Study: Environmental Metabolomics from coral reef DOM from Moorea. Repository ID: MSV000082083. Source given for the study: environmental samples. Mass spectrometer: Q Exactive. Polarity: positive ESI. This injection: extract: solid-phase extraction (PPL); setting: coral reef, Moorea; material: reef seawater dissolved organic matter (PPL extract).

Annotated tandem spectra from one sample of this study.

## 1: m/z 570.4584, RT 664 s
85.101   12.99 (C6H13+)
87.044   4.42 (C4H7O2+)
89.060   100.00 (C4H9O2+)
107.070   2.47 (C4H11O3+)
117.091   4.36 (C6H13O2+)
133.086   56.69 (C6H13O3+)
145.123   6.13
177.112   17.81 (C8H17O4+)
183.211   3.14 (C13H27+)
221.139   2.76 (C10H21O5+)
227.105   5.53
227.201   2.72
271.264   2.78 (C17H35O2+)
283.175   2.79 (C12H27O7+)
371.228   9.51 (C16H35O9+)
413.231   2.39
447.348   2.62
553.440   5.18
Assignment: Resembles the [M+NH4]+ spectrum of Polidocanol (CCCCCCCCCCCCOCCOCCOCCOCCOCCOCCOCCOCCOCCO, m/z 600.4681); the precursor differs by -CH2O. So [M+NH4]+ of C29H60O9. The formula is firmer than the structure.

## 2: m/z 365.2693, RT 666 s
81.070   5.35 (C6H9+)
91.054   3.94
93.070   7.88 (C7H9+)
95.086   8.98 (C7H11+)
107.086   6.87 (C8H11+)
109.065   6.34 (C7H9O+)
109.101   6.12 (C8H13+)
119.086   5.48 (C9H11+)
123.081   6.54 (C8H11O+)
133.101   7.65 (C10H13+)
135.081   16.39 (C9H11O+)
137.096   8.68 (C9H13O+)
149.096   5.77 (C10H13O+)
151.112   8.22 (C10H15O+)
177.128   18.48 (C12H17O+)
191.143   5.06 (C13H19O+)
301.217   4.15 (C20H29O2+)
333.243   100.00 (C21H33O3+)
Assignment: The ion is C22H37O4+.

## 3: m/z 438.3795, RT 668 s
81.070   3.12
85.101   10.89 (C6H13+)
89.060   100.00
93.070   2.55
95.086   2.37
105.070   2.31
109.101   1.48
131.086   1.29
133.086   66.65
145.102   1.29
151.097   6.29 (C6H15O4+)
177.112   12.52
195.123   5.15 (C8H19O5+)
227.202   3.76
239.149   46.80 (C10H23O6+)
389.268   1.37
406.238   2.49
421.353   16.70 (C23H49O6+)
Assignment: Ion C23H52NO6+, likely [M+NH4]+ of C23H48O6; structure open. Likely class: Organooxygen compounds.
Structure candidates for C23H48O6 [M+NH4]+, most likely first: 2-[2-[2-[2-(2-tridecoxyethoxy)ethoxy]ethoxy]ethoxy]ethanol, CCCCCCCCCCCCCOCCOCCOCCOCCOCCO (30%); not listed (70%)

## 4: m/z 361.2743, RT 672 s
81.070   14.95 (C6H9+)
91.054   11.37 (C7H7+)
93.070   15.69 (C7H9+)
95.086   14.65 (C7H11+)
105.070   12.77 (C8H9+)
107.086   13.45 (C8H11+)
117.070   11.08 (C9H9+)
119.086   12.99 (C9H11+)
121.101   9.95 (C9H13+)
131.086   12.06 (C10H11+)
133.101   15.19 (C10H13+)
135.081   8.50
145.102   12.07 (C11H13+)
147.081   9.64
217.160   11.43
293.226   13.98
311.238   36.23 (C22H31O+)
329.248   100.00 (C22H33O2+)
Assignment: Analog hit: Butaprost | CCCC1(C(O)CC=CC2C(O)CC(=O)C2CCCCCCC(=O)OC)CCC1 | [M+H-2H2O]+ | delta -12.0000 | -C. Ion formula C23H37O3+. Treat the relationship as a lead only.

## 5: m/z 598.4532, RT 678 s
85.101   17.40 (C6H13+)
87.044   5.73 (C4H7O2+)
89.060   34.96 (C4H9O2+)
95.086   5.51 (C7H11+)
97.102   3.37
99.044   13.34 (C5H7O2+)
100.048   7.19
107.086   3.31
115.039   8.29 (C5H7O3+)
117.055   100.00 (C5H9O3+)
133.086   10.31 (C6H13O3+)
159.066   46.88 (C7H11O4+)
160.069   20.97
161.070   10.11
161.082   8.86 (C7H13O4+)
255.233   3.31
447.347   3.50
598.448   9.79 (C30H64NO10+ (precursor))
Assignment: Ion C30H64NO10+, likely [M+NH4]+ of C30H60O10; structure open. Likely class: Carboxylic acids and derivatives.
Structure candidates for C30H60O10 [M+NH4]+, most likely first: CCCCCCCCCCCCCOCCOCCOCCOCCOCCOCCOCCOCC(=O)OC (34%); CCCCCCCCCCCCCOCCOCCOCCOCCOCCOCCOCCOCCC(=O)O (11%); not listed (55%)

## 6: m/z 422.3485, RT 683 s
85.101   5.54 (C6H13+)
87.044   6.21 (C4H7O2+)
89.060   11.87
103.039   2.81
103.075   2.32
115.039   2.72
116.043   1.93
117.055   100.00 (C5H9O3+)
133.086   2.84
135.066   1.15
159.066   2.55
161.082   2.33
163.097   9.67 (C7H15O4+)
191.092   2.40
223.118   19.17 (C9H19O6+)
Assignment: The ion is C22H48NO6+. Likely class: Carboxylic acids and derivatives.

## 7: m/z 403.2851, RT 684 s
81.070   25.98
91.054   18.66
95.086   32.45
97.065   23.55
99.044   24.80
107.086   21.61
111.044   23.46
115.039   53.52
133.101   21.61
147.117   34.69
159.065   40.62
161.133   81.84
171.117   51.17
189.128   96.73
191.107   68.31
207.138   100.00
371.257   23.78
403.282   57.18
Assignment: Not annotated.

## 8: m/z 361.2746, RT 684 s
81.070   4.60 (C6H9+)
91.054   4.30 (C7H7+)
93.070   4.99 (C7H9+)
97.065   3.87 (C6H9O+)
107.086   3.47 (C8H11+)
109.065   4.66 (C7H9O+)
119.086   6.97 (C9H11+)
121.101   3.81 (C9H13+)
133.101   3.51 (C10H13+)
135.081   31.93 (C9H11O+)
145.102   3.64 (C11H13+)
149.096   3.80 (C10H13O+)
177.128   37.23 (C12H17O+)
191.143   6.03 (C13H19O+)
301.253   4.46 (C21H33O+)
305.212   3.55 (C19H29O3+)
329.248   21.70 (C22H33O2+)
361.276   100.00 (C23H37O3+ (precursor))
Assignment: The ion is C23H37O3+. Likely class: Fatty Acyls.

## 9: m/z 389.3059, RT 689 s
81.070   6.47 (C6H9+)
93.070   7.04 (C7H9+)
95.086   8.64 (C7H11+)
107.086   7.27 (C8H11+)
109.101   4.55 (C8H13+)
119.086   8.01 (C9H11+)
121.101   7.50 (C9H13+)
123.081   6.17
133.101   8.26 (C10H13+)
135.117   4.75 (C10H15+)
137.096   6.82
159.117   8.04 (C12H15+)
161.133   18.53 (C12H17+)
179.143   4.69
191.143   8.22
339.269   11.77 (C24H35O+)
357.280   100.00 (C24H37O2+)
389.311   8.01
Assignment: Level 3: related to the [M+H-H2O]+ ion of Deoxycholic acid, CC(CCC(=O)O)C1CCC2C3CCC4CC(O)CCC4(C)C3CC(O)C12C, with +CH2 (+14.0157 Da). Ion formula C25H41O3+. The scaffold is a hypothesis.

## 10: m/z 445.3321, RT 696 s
81.070   8.64 (C6H9+)
83.086   8.54 (C6H11+)
97.101   9.24 (C7H13+)
149.096   11.87 (C10H13O+)
177.091   24.27 (C11H13O2+)
177.127   9.95 (C12H17O+)
201.128   14.99 (C14H17O+)
215.143   11.90 (C15H19O+)
275.237   8.37 (C19H31O+)
285.221   14.94 (C20H29O+)
303.232   28.98 (C20H31O2+)
321.243   40.16 (C20H33O3+)
343.300   12.04 (C24H39O+)
367.300   21.24 (C26H39O+)
395.295   28.20 (C27H39O2+)
413.306   74.07 (C27H41O3+)
427.322   18.03 (C28H43O3+)
445.331   100.00 (C28H45O4+ (precursor))
Assignment: The ion is C28H45O4+.

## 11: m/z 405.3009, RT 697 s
81.070   13.94 (C6H9+)
83.086   8.46 (C6H11+)
85.065   15.32 (C5H9O+)
93.070   5.52 (C7H9+)
95.086   13.71 (C7H11+)
107.086   8.91 (C8H11+)
121.101   7.41 (C9H13+)
163.148   20.61 (C12H19+)
173.133   12.23 (C13H17+)
177.128   13.10 (C12H17O+)
181.159   13.81 (C12H21O+)
191.107   37.38 (C12H15O2+)
203.143   20.23 (C14H19O+)
259.191   34.62 (C14H27O4+)
289.216   100.00 (C19H29O2+)
345.280   8.04 (C23H37O2+)
373.275   53.03 (C24H37O3+)
405.298   21.64 (C25H41O4+ (precursor))
Assignment: The ion is C25H41O4+.

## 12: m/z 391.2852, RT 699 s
81.070   19.13 (C6H9+)
83.086   16.21 (C6H11+)
85.065   9.75 (C5H9O+)
93.070   18.02 (C7H9+)
95.086   15.08 (C7H11+)
107.086   12.77 (C8H11+)
109.102   8.69 (C8H13+)
149.133   47.90 (C11H17+)
159.117   12.30 (C12H15+)
167.143   26.17 (C11H19O+)
177.128   25.59 (C12H17O+)
191.107   60.25 (C12H15O2+)
203.143   26.81 (C14H19O+)
245.175   60.50 (C13H25O4+)
275.201   42.75 (C18H27O2+)
331.263   14.11 (C22H35O2+)
359.258   100.00 (C23H35O3+)
359.296   10.41
Assignment: Tentative composition C24H39O4+.

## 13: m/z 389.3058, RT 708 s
81.070   4.19 (C6H9+)
95.086   5.74 (C7H11+)
107.086   4.19 (C8H11+)
109.065   4.44 (C7H9O+)
109.101   3.17 (C8H13+)
117.055   4.64 (C5H9O3+)
121.102   3.22 (C9H13+)
123.081   3.85 (C8H11O+)
133.101   3.41 (C10H13+)
135.081   36.04 (C9H11O+)
145.102   3.55 (C11H13+)
149.097   4.24 (C10H13O+)
173.096   8.23 (C12H13O+)
177.128   37.84 (C12H17O+)
191.144   5.87 (C13H19O+)
333.244   3.52 (C21H33O3+)
357.281   7.02 (C24H37O2+)
389.307   100.00 (C25H41O3+ (precursor))
Assignment: The ion is C25H41O3+.

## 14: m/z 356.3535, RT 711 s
86.097   58.35 (C5H12N+)
97.101   1.09
118.086   55.52 (C5H12NO2+)
132.102   15.84 (C6H14NO2+)
226.979   1.00
292.263   4.12
294.278   1.93
321.137   1.15
324.292   10.00
338.282   1.18
356.351   100.00 (C22H46NO2+ (precursor))
Assignment: The ion is C22H46NO2+.

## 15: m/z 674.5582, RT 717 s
81.070   11.98 (C6H9+)
85.101   8.03 (C6H13+)
93.070   7.53 (C7H9+)
95.086   14.39 (C7H11+)
99.081   10.21 (C6H11O+)
109.101   9.39 (C8H13+)
113.096   11.59 (C7H13O+)
121.101   12.83 (C9H13+)
133.101   7.28 (C10H13+)
139.112   10.87 (C9H15O+)
141.128   10.61 (C9H17O+)
165.128   13.20 (C11H17O+)
217.144   8.09 (C11H21O4+)
259.206   9.80 (C18H27O+)
277.216   90.87 (C18H29O2+)
295.227   100.00 (C18H31O3+)
309.242   79.54 (C19H33O3+)
327.253   8.20 (C19H35O4+)
Assignment: Ion C38H76NO8+, likely [M+NH4]+ of C38H72O8; structure open.

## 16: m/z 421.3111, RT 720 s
81.070   7.07 (C6H9+)
83.086   12.67 (C6H11+)
95.086   15.69 (C7H11+)
97.101   5.28 (C7H13+)
107.086   6.68 (C8H11+)
109.101   6.72 (C8H13+)
121.101   4.70 (C9H13+)
123.117   5.59 (C9H15+)
133.102   3.83
135.118   4.35
177.128   3.62
181.102   4.58 (C14H13+)
209.133   13.02 (C16H17+)
237.129   4.14
263.143   6.09 (C19H19O+)
288.035   3.94
389.284   100.00 (C28H37O+)
421.315   35.67 (C29H41O2+ (precursor))
Assignment: Tentative composition C29H41O2+.

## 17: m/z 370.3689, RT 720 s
85.089   1.13
100.112   100.00 (C6H14N+)
146.118   17.24 (C7H16NO2+)
303.195   1.11
370.367   51.56 (C23H48NO2+ (precursor))
Assignment: Ion C23H48NO2+, likely [M+H]+ of C23H47NO2; structure open.

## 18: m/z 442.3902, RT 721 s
99.044   100.00 (C5H7O2+)
383.316   3.03
442.391   28.49 (C26H52NO4+ (precursor))
Assignment: The ion is C26H52NO4+.

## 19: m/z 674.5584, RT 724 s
81.070   17.68 (C6H9+)
85.101   13.18 (C6H13+)
93.070   11.00 (C7H9+)
95.086   21.53 (C7H11+)
97.101   11.53 (C7H13+)
99.081   14.40 (C6H11O+)
107.086   12.08 (C8H11+)
109.101   11.84 (C8H13+)
113.096   20.26 (C7H13O+)
121.101   16.53 (C9H13+)
139.112   16.21 (C9H15O+)
141.127   12.78 (C9H17O+)
147.117   13.51 (C11H15+)
165.128   20.31 (C11H17O+)
217.144   10.50 (C11H21O4+)
277.216   100.00 (C18H29O2+)
295.227   94.78 (C18H31O3+)
309.242   95.51 (C19H33O3+)
Assignment: Ion C38H76NO8+, likely [M+NH4]+ of C38H72O8; structure open.

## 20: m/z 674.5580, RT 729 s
81.070   11.04 (C6H9+)
93.070   9.60 (C7H9+)
95.086   13.59 (C7H11+)
97.101   9.17 (C7H13+)
99.081   9.58 (C6H11O+)
109.101   8.78 (C8H13+)
113.096   14.21 (C7H13O+)
121.101   12.23 (C9H13+)
139.112   11.32 (C9H15O+)
141.127   12.56 (C9H17O+)
147.117   10.24 (C11H15+)
149.096   8.94 (C10H13O+)
165.128   10.21 (C11H17O+)
259.206   9.33 (C18H27O+)
277.216   84.47 (C18H29O2+)
295.227   100.00 (C18H31O3+)
309.242   85.89 (C19H33O3+)
327.255   9.71
Assignment: Ion C38H76NO8+, likely [M+NH4]+ of C38H72O8; structure open.

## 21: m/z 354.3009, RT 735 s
81.070   7.20 (C6H9+)
83.086   6.88 (C6H11+)
87.044   12.96 (C4H7O2+)
90.977   7.51
95.086   10.80 (C7H11+)
99.044   53.22 (C5H7O2+)
103.076   100.00 (C5H11O2+)
130.895   5.58
140.144   10.20 (C9H18N+)
168.175   11.35 (C11H22N+)
198.149   8.89 (C11H20NO2+)
212.165   10.32 (C12H22NO2+)
240.197   11.97 (C14H26NO2+)
256.264   80.01 (C16H34NO+)
261.041   7.31
322.254   9.41
336.692   6.59
Assignment: The ion is C21H40NO3+.

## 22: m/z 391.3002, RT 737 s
81.070   9.50 (C6H9+)
83.086   3.91
95.086   10.42 (C7H11+)
107.086   4.04 (C8H11+)
109.101   8.89 (C8H13+)
121.101   3.73
123.080   7.24 (C8H11O+)
123.117   7.06 (C9H15+)
149.024   9.75
157.101   6.93 (C12H13+)
171.080   14.75 (C12H11O+)
173.096   100.00 (C12H13O+)
225.128   6.45 (C16H17O+)
265.159   11.74 (C19H21O+)
266.167   3.91
267.175   9.26 (C19H23O+)
359.293   15.48
391.298   90.72 (C28H39O+ (precursor))
Assignment: The ion is C28H39O+.

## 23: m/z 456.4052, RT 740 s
81.070   1.52
85.029   100.00 (C4H5O2+)
85.102   1.08
95.086   1.58
97.101   1.49
99.044   55.08 (C5H7O2+)
109.101   1.53
113.060   1.66
144.102   1.90
164.056   1.18
248.040   1.12
397.331   9.43 (C24H45O4+)
408.446   1.01
418.072   1.15
438.407   1.52
456.407   79.05 (C27H54NO4+ (precursor))
Assignment: Level 3: CAR 20:0 | C27H53NO4 | [M+H]+.

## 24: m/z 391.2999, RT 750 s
81.070   6.99 (C6H9+)
83.086   9.33 (C6H11+)
93.070   4.99 (C7H9+)
95.086   7.73 (C7H11+)
97.101   5.08 (C7H13+)
105.070   4.99 (C8H9+)
123.117   10.11 (C9H15+)
149.023   7.24
171.081   13.75 (C12H11O+)
173.096   73.88 (C12H13O+)
209.132   6.89 (C16H17+)
223.148   6.71 (C17H19+)
225.127   6.60 (C16H17O+)
247.149   12.41 (C19H19+)
265.158   6.68
267.175   27.98 (C19H23O+)
359.293   5.40
391.299   100.00 (C28H39O+ (precursor))
Assignment: The ion is C28H39O+.

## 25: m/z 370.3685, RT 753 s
100.112   16.10 (C6H14N+)
118.086   51.27 (C5H12NO2+)
146.118   1.92
230.805   0.64
370.369   100.00 (C23H48NO2+ (precursor))
Assignment: The ion is C23H48NO2+.

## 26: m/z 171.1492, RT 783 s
83.086   10.70 (C6H11+)
89.071   73.10 (C3H9N2O+)
111.117   0.75
129.147   1.45
171.149   100.00 (C9H19N2O+ (precursor))
Assignment: Ion C9H19N2O+, likely [M+H]+ of C9H18N2O; structure open.

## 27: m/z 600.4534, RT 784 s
89.060   9.30
90.977   8.66
130.065   7.15 (C9H8N+)
144.081   25.15 (C10H10N+)
156.081   8.65 (C11H10N+)
158.964   7.79
159.092   3.04
170.097   10.44 (C12H12N+)
174.092   8.47 (C11H12NO+)
202.086   18.66 (C12H12NO2+)
226.952   11.69
283.263   7.82 (C18H35O2+)
380.332   100.00 (C27H42N+)
382.348   23.25 (C27H44N+)
394.348   57.81 (C28H44N+)
440.353   56.69 (C29H46NO2+)
559.491   71.44
583.427   29.49 (C39H55N2O2+)
Assignment: The ion is C39H58N3O2+.

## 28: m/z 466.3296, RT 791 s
83.086   1.59
84.081   9.44 (C5H10N+)
95.085   1.53
98.984   2.27
155.011   3.39
294.316   100.00 (C20H40N+)
312.326   43.07 (C20H42NO+)
392.292   6.87 (C20H43NO4P+)
448.319   21.07 (C23H47NO5P+)
466.330   23.32 (C23H49NO6P+ (precursor))
Assignment: Ion C23H49NO6P+, likely [M+H]+ of C23H48NO6P; structure open. Likely class: Glycerophospholipids.

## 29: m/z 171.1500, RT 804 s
83.086   15.66 (C6H11+)
88.953   41.46
89.071   76.51 (C3H9N2O+)
93.070   3.93 (C7H9+)
97.008   4.89
97.065   6.25 (C6H9O+)
106.963   11.50
111.044   7.76
111.081   2.86
124.974   5.41
128.950   3.59
129.952   3.05
130.008   3.93
147.945   3.54
147.970   6.52
148.019   6.34
157.014   2.69
171.149   100.00 (C9H19N2O+ (precursor))
Assignment: Ion C9H19N2O+, likely [M+H]+ of C9H18N2O; structure open.
